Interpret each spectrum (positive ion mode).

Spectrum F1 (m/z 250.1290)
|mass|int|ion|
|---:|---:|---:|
|74.061|95|C3H8NO+|
|81.034|42|C5H5O+|
|84.045|127|C4H6NO+|
|96.045|107|C5H6NO+|
|98.060|172|C5H8NO+|
|110.061|58|C6H8NO+|
|111.045|64|C6H7O2+|
|113.061|53|C6H9O2+|
|116.071|55|C5H10NO2+|
|126.055|301|C6H8NO2+|
|128.072|72|C6H10NO2+|
|138.055|999|C7H8NO2+|
|140.071|131|C7H10NO2+|
|141.055|44|C7H9O3+|
|150.056|45|C8H8NO2+|
|158.082|61|C7H12NO3+|
|168.065|242|C8H10NO3+|
|176.108|44||
|182.082|87|C9H12NO3+|
|190.088|49||
|190.124|62||
|200.093|69|C9H14NO4+|
|204.103|85||
|205.017|54||
|218.102|82||
|219.999|88||
|232.097|96||
|232.135|62||
Annotation: Ion C10H20NO6+, likely [M+H]+ of C10H19NO6; structure open. Likely class: Organooxygen compounds. Estimated probability 0.94. Eluted at 1.0 min.

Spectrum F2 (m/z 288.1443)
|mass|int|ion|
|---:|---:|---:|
|56.050|57|C3H6N+|
|58.066|952|C3H8N+|
|70.066|634|C4H8N+|
|73.896|57||
|74.097|110|C4H12N+|
|88.076|999|C4H10NO+|
|95.050|134|C6H7O+|
|102.092|315|C5H12NO+|
|110.060|69|C6H8NO+|
|138.056|64|C7H8NO2+|
|139.039|80|C7H7O3+|
|151.039|196|C8H7O3+|
|167.035|77||
|183.065|299||
|205.075|68||
|220.097|146|C12H14NO3+|
|238.106|97||
|270.132|286||
Annotation: Ion formula C13H22NO6+; adduct and structure open. Estimated probability 0.93. Eluted at 1.4 min.

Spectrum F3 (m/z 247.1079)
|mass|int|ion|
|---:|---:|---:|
|69.050|43||
|74.097|34||
|101.074|38||
|173.059|65|C11H9O2+|
|174.079|70|C10H10N2O+•|
|201.104|76||
|203.119|47|C12H15N2O+|
|215.090|99||
|218.935|42||
|219.271|142||
|229.098|498|C13H13N2O2+|
|229.135|39||
|247.108|999|precursor|
Annotation: Ion formula C13H15N2O3+; adduct and structure open. This ion alone may not settle the call. Estimated probability 0.90. Eluted at 1.5 min.

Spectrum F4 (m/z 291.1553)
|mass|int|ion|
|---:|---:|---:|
|82.066|278|C5H8N+|
|98.061|77|C5H8NO+|
|109.077|147|C6H9N2+|
|110.060|999|C6H8NO+|
|125.071|63|C6H9N2O+|
|127.087|424|C6H11N2O+|
|128.071|119|C6H10NO2+|
|138.056|53|C7H8NO2+|
|139.058|59||
|145.101|55|C11H13+|
|151.087|232|C8H11N2O+|
|152.071|405|C8H10NO2+|
|169.097|423|C8H13N2O2+|
|171.080|86||
|173.096|54||
|181.098|125|C9H13N2O2+|
|182.081|119|C9H12NO3+|
|199.108|624|C9H15N2O3+|
|204.087|56|C8H14NO5+|
|217.087|52||
|218.106|52||
|223.108|60|C11H15N2O3+|
|241.119|446|C11H17N2O4+|
|245.125|62||
|259.130|251|C11H19N2O5+|
|263.100|53||
|273.088|58||
|273.124|74||
Annotation: Ion C12H23N2O6+, likely [M+H]+ of C12H22N2O6; structure open. Estimated probability 0.94. Eluted at 1.8 min.

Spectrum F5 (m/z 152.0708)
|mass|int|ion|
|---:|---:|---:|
|55.055|47|C4H7+|
|79.055|37|C6H7+|
|81.070|93|C6H9+|
|82.066|63|C5H8N+|
|83.015|37||
|83.050|569|C5H7O+|
|87.994|78||
|96.045|72|C5H6NO+|
|96.081|103|C6H10N+|
|100.025|51||
|101.026|122||
|105.004|36||
|106.004|55||
|106.065|36|C7H8N+|
|110.061|498|C6H8NO+|
|119.037|53||
|124.076|794|C7H10NO+|
|128.020|42||
|128.986|42||
|129.021|239||
|134.060|99|C8H8NO+|
|147.031|81||
|152.071|999|precursor|
Annotation: Ion formula C8H10NO2+; adduct and structure open. Estimated probability 1.00. Eluted at 1.8 min.

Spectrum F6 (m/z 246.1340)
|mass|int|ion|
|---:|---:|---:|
|60.081|96|C3H10N+|
|75.044|56|C3H7O2+|
|83.050|75|C5H7O+|
|84.045|132|C4H6NO+|
|85.029|999|C4H5O2+|
|97.064|45|C6H9O+|
|98.061|441|C5H8NO+|
|99.045|108|C5H7O2+|
|100.076|65|C5H10NO+|
|110.061|165|C6H8NO+|
|124.076|46|C7H10NO+|
|125.060|775|C7H9O2+|
|126.055|119|C6H8NO2+|
|128.071|85|C6H10NO2+|
|140.071|379|C7H10NO2+|
|142.087|393|C7H12NO2+|
|152.070|176|C8H10NO2+|
|154.086|57|C8H12NO2+|
|173.021|43||
|184.097|151|C9H14NO3+|
|187.097|108|C9H15O4+|
|196.099|54||
|214.108|54|C10H16NO4+|
|223.220|63||
|228.139|55||
Annotation: acylcarnitine; CAR 4:1;O; C11H19NO5; [M+H]+. Eluted at 1.9 min.

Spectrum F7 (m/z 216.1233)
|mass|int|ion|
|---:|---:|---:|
|59.050|83|C3H7O+|
|60.045|82|C2H6NO+|
|70.066|91|C4H8N+|
|81.034|136|C5H5O+|
|82.066|81|C5H8N+|
|84.045|163|C4H6NO+|
|85.065|89|C5H9O+|
|97.065|183|C6H9O+|
|98.060|486|C5H8NO+|
|99.045|172|C5H7O2+|
|100.076|493|C5H10NO+|
|110.060|349|C6H8NO+|
|112.076|124|C6H10NO+|
|113.060|999|C6H9O2+|
|117.058|151|C8H7N+•|
|124.076|792|C7H10NO+|
|125.060|408|C7H9O2+|
|130.086|188|C6H12NO2+|
|139.076|319|C8H11O2+|
|140.071|265|C7H10NO2+|
|142.087|604|C7H12NO2+|
|154.088|88|C8H12NO2+|
|156.102|158|C8H14NO2+|
|157.086|102|C8H13O3+|
|166.086|364|C9H12NO2+|
|184.098|319|C9H14NO3+|
|198.113|81|C10H16NO3+|
|216.123|384|precursor|
Annotation: Ion formula C10H18NO4+; adduct and structure open. Estimated probability 1.00. Eluted at 1.9 min.

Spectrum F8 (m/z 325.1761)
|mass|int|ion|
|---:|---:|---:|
|74.097|142|C4H12N+|
|108.081|116|C7H10N+|
|124.076|232|C7H10NO+|
|136.076|999|C8H10NO+|
|153.102|363|C8H13N2O+|
|155.070|243|C8H11O3+|
|173.097|139|C12H13O+|
|176.071|91|C10H10NO2+|
|190.087|101|C11H12NO2+|
|190.123|145|C12H16NO+|
|218.118|347|C13H16NO2+|
|218.874|93||
|220.097|98|C12H14NO3+|
|230.118|95|C14H16NO2+|
|233.080|89||
|237.088|94|C11H13N2O4+|
|247.145|96|C14H19N2O2+|
|250.144|206|C14H20NO3+|
|264.124|79|C14H18NO4+|
|265.118|86||
|278.139|443|C15H20NO4+|
|279.135|86|C14H19N2O4+|
|289.118|114||
|293.113|93||
|307.090|97||
|307.129|232||
|308.114|81||
|325.179|394|precursor|
Annotation: Ion formula C16H25N2O5+; adduct and structure open. Estimated probability 0.98. Eluted at 1.9 min.

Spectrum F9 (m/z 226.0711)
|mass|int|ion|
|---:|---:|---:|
|120.045|145|C7H6NO+|
|166.086|40||
|176.034|292|C9H6NO3+|
|194.045|969|C9H8NO4+|
|208.061|253|C10H10NO4+|
|226.071|999|precursor|
Annotation: Ion C10H12NO5+, likely [M+H]+ of C10H11NO5; structure open. Estimated probability 0.96. Eluted at 2.3 min.

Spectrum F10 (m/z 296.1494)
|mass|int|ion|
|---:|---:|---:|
|57.071|88|C4H9+|
|74.024|191|C2H4NO2+|
|74.097|901|C4H12N+|
|83.050|90|C5H7O+|
|95.086|73|C7H11+|
|105.070|105|C8H9+|
|121.065|74|C8H9O+|
|132.081|87|C9H10N+|
|149.096|262|C10H13O+|
|160.075|116|C10H10NO+|
|161.095|93||
|165.091|276|C10H13O2+|
|176.108|120|C11H14NO+|
|190.122|110|C12H16NO+|
|191.107|142|C12H15O2+|
|192.102|198|C11H14NO2+|
|204.066|74||
|204.102|101|C12H14NO2+|
|208.133|184|C12H18NO2+|
|232.097|129|C13H14NO3+|
|238.107|147|C12H16NO4+|
|250.108|163|C13H16NO4+|
|250.143|365||
|251.147|117||
|278.069|77||
|278.103|207||
|278.139|107|C15H20NO4+|
|296.150|999|precursor|
Annotation: Ion C15H22NO5+, likely [M+H]+ of C15H21NO5; structure open. Estimated probability 0.92. Eluted at 2.4 min.

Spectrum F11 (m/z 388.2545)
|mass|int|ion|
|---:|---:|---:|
|74.097|452||
|89.060|999|C4H9O2+|
|133.086|453|C6H13O3+|
|177.113|91|C8H17O4+|
Annotation: Ion formula C16H38NO9+; adduct and structure open. Likely class: Organooxygen compounds. Estimated probability 1.00. Eluted at 2.8 min.

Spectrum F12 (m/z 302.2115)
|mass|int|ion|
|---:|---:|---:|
|57.070|13|C4H9+|
|74.097|211|C4H12N+|
|133.101|11||
|149.097|11|C10H13O+|
|178.053|9||
|232.053|9||
|256.202|12||
|284.166|14||
|302.211|999|precursor|
Annotation: Ion formula C19H28NO2+; adduct and structure open. Estimated probability 0.98. Eluted at 3.0 min.

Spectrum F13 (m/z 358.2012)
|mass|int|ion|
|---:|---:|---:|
|74.097|154|C4H12N+|
|148.112|999|C10H14N+|
|358.201|637|precursor|
Annotation: Best ion formula, uncertain: C21H28NO4+. Estimated probability 0.87. Eluted at 3.8 min.

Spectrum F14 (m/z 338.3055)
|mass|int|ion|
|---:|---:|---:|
|74.097|194|C4H12N+|
|84.081|406|C5H10N+|
|99.134|22||
|105.071|24|C8H9+|
|107.086|21|C8H11+|
|111.044|21|C6H7O2+|
|121.101|25|C9H13+|
|217.832|106||
|232.136|30||
|246.115|26||
|260.130|27||
|292.120|24||
|292.160|37||
|303.330|29||
|310.278|21||
|320.151|57||
|338.306|999|precursor|
Annotation: Ion formula C21H40NO2+; adduct and structure open. Estimated probability 0.98. Eluted at 5.2 min.

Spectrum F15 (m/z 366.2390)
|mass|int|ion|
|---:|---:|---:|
|57.071|81|C4H9+|
|74.097|999|C4H12N+|
|105.034|118|C7H5O+|
|191.071|185|C11H11O3+|
|218.114|59|C8H16N3O4+|
|276.123|45||
Annotation: Best ion formula, uncertain: C19H32N3O4+. This ion alone may not settle the call. Estimated probability 0.74. Eluted at 5.6 min.

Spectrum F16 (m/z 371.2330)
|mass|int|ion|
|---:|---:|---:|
|57.071|102|C4H9+|
|74.097|999|C4H12N+|
|89.060|78||
|108.873|48||
|145.101|51|C11H13+|
|181.065|998|C13H9O+|
|185.097|66|C13H13O+|
|197.095|47||
Annotation: Best ion formula, uncertain: C22H31N2O3+. Estimated probability 0.76. Eluted at 8.1 min.

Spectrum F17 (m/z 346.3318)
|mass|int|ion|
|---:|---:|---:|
|57.071|50|C4H9+|
|70.066|70|C4H8N+|
|71.086|46|C5H11+|
|74.097|127|C4H12N+|
|82.016|31||
|88.076|176|C4H10NO+|
|102.092|111|C5H12NO+|
|105.017|33||
|177.926|32||
|223.758|43||
|263.007|29||
|284.295|663|C18H38NO+|
|346.332|999|precursor|
Annotation: Ion formula C20H44NO3+; adduct and structure open. Estimated probability 1.00. Eluted at 8.2 min.

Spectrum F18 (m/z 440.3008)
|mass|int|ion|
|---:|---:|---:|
|57.071|127|C4H9+|
|74.097|999|C4H12N+|
|219.280|171||
|303.333|59||
|322.317|48||
Annotation: Ion formula C24H42NO6+; adduct and structure open. Estimated probability 0.95. Eluted at 8.2 min.

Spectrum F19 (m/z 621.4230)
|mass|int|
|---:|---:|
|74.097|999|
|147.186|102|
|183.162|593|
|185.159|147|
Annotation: Unassigned. Eluted at 8.5 min.

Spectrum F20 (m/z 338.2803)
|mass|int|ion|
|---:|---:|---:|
|57.070|112|C4H9+|
|74.097|999|C4H12N+|
|199.896|54||
|226.167|60||
|325.742|54||
Annotation: Ion C19H36N3O2+, likely [M+H]+ of C19H35N3O2; structure open. Estimated probability 0.92. Eluted at 8.6 min.
Ranked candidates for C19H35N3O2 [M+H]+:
  CCc1onc(C(=O)NC(C)(C)C(CC)(CC)N(CC)CC)c1C, p=10%
  not listed, p=90%

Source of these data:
Source given for the study: environmental samples
MS platform: Q Exactive HF
Preparation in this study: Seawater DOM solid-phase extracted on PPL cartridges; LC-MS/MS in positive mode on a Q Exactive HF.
Sample: method: LC-MS/MS positive mode, Q Exactive HF; extract: PPL solid-phase extraction; setting: ocean cast 43; material: seawater dissolved organic matter
Data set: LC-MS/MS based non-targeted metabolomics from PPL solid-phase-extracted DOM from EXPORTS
